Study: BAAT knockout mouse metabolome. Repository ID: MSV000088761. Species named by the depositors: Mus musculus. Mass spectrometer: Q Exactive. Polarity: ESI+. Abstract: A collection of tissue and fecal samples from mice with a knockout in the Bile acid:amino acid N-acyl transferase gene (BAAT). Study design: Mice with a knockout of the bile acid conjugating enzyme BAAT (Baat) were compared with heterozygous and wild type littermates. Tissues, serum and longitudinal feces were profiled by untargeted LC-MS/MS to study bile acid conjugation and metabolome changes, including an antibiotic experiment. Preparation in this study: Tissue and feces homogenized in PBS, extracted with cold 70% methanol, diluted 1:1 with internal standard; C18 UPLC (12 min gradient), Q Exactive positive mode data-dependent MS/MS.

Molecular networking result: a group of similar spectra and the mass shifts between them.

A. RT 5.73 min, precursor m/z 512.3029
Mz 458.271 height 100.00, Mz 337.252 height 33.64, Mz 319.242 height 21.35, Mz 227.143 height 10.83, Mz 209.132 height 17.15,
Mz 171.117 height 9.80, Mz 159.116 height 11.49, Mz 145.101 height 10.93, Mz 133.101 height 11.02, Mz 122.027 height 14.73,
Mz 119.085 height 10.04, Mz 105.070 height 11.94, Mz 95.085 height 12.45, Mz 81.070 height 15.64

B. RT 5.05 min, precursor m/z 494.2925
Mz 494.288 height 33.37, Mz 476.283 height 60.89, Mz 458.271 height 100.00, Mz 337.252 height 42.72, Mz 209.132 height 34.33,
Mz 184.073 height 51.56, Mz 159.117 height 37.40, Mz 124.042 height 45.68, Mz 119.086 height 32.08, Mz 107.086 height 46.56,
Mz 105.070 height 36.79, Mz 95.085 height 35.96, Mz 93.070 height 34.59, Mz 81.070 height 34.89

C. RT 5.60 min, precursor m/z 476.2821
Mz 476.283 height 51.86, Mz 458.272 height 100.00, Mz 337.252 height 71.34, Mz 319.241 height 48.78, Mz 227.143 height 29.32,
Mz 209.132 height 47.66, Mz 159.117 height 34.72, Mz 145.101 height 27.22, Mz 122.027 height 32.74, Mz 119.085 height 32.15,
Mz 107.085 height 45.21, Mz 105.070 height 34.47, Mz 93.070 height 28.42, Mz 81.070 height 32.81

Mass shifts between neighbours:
A - C: 36.021 (+H4O2)
A - B: 18.010 (+H2O)

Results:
A: Peaks explained: 458.271 C27H40NO3S+, 337.252 C24H33O+. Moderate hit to Cys-CA, CC(CCC(=O)NC(CS)C(=O)O)C1CCC2C3C(O)CC4CC(O)CCC4(C)C3CC(O)C12C; C27H45NO6S as [M+H]+. The formula is firmer than the structure.
C: Ion formula C27H42NO4S+; adduct and structure open. Likely class: Steroids and steroid derivatives.
B: analog of A with -H2O: C27H44NO5S+ (level 3). Reads as water lost: an anhydro form, or an in-source dehydration ion of the same compound.
